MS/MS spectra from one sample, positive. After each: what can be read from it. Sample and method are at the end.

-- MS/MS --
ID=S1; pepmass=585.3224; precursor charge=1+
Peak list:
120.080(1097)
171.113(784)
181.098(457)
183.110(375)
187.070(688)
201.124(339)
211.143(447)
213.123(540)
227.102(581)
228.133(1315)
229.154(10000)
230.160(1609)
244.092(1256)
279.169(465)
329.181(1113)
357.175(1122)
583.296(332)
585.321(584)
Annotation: Ion C26H45N6O9+, likely [M+H]+ of C26H44N6O9; structure open. Class: Polypeptides. Eluted at 3.4 min.
Peak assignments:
- 120.080: C8H10N+
- 171.113: C8H15N2O2+
- 181.098: C9H13N2O2+
- 211.143: C11H19N2O2+
- 213.123: C10H17N2O3+
- 228.133: C10H18N3O3+
- 229.154: C11H21N2O3+
- 244.092: C9H14N3O5+
- 585.321: C26H45N6O9+ precursor

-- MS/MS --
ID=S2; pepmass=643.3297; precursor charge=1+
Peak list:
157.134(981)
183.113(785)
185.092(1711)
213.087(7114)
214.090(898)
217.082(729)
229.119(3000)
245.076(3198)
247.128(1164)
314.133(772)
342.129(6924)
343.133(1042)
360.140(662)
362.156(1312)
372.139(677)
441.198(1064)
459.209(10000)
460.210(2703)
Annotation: Ion C28H47N6O11+, likely [M+H]+ of C28H46N6O11; structure open. Class: Polypeptides. Eluted at 3.6 min.
Peak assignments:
- 157.134: C8H17N2O+
- 183.113: C9H15N2O2+
- 185.092: C8H13N2O3+

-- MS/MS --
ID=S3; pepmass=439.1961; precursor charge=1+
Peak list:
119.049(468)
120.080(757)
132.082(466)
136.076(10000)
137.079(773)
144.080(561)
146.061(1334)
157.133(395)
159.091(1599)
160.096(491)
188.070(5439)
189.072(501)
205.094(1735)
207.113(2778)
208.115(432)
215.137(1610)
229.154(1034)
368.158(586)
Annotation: Ion C23H27N4O5+, likely [M+H]+ of C23H26N4O5; structure open. Class: Polypeptides. Eluted at 3.9 min.
Peak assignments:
- 119.049: C8H7O+
- 120.080: C8H10N+
- 132.082: C9H10N+
- 136.076: C8H10NO+
- 144.080: C10H10N+
- 146.061: C9H8NO+
- 159.091: C10H11N2+
- 188.070: C11H10NO2+
- 205.094: C6H13N4O4+
- 207.113: C11H15N2O2+
- 215.137: C10H19N2O3+
- 229.154: C11H21N2O3+
- 368.158: C20H22N3O4+
Chance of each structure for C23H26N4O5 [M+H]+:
- CC(N)C(=O)NC(Cc1ccc(O)cc1)C(=O)NC(Cc1c[nH]c2ccccc12)C(=O)O, p=0.44
- something else, p=0.56

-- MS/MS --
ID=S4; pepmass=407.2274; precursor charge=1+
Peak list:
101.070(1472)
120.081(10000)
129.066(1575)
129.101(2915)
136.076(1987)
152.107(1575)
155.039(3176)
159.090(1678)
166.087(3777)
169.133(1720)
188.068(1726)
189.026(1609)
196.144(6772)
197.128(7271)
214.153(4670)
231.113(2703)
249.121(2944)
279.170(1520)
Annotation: Ion formula C20H31N4O5+; adduct and structure open. This ion alone may not settle the call. Eluted at 3.9 min.
Peak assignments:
- 101.070: C4H9N2O+
- 120.081: C8H10N+
- 129.066: C5H9N2O2+
- 129.101: C6H13N2O+
- 136.076: C8H10NO+
- 152.107: C9H14NO+
- 159.090: C10H11N2+
- 166.087: C9H12NO2+
- 169.133: C9H17N2O+
- 189.026: C4H5N4O5+
- 196.144: C10H18N3O+
- 197.128: C10H17N2O2+
- 214.153: C10H20N3O2+
- 231.113: C13H15N2O2+

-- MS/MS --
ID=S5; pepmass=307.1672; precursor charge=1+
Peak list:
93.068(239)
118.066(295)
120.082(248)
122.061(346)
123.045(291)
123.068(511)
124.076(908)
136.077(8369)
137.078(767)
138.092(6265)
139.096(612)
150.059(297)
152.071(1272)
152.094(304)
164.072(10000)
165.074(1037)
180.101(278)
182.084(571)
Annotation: Ion formula C16H23N2O4+; adduct and structure open. Eluted at 4.1 min.
Peak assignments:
- 124.076: C7H10NO+
- 136.077: C8H10NO+
- 138.092: C8H12NO+
- 152.071: C8H10NO2+
- 164.072: C9H10NO2+

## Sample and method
Organisms in the study include: Homo sapiens, Rattus norvegicus
Instrument: maXis
Preparation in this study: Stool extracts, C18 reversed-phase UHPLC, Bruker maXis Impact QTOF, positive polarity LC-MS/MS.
Material: stool
Method: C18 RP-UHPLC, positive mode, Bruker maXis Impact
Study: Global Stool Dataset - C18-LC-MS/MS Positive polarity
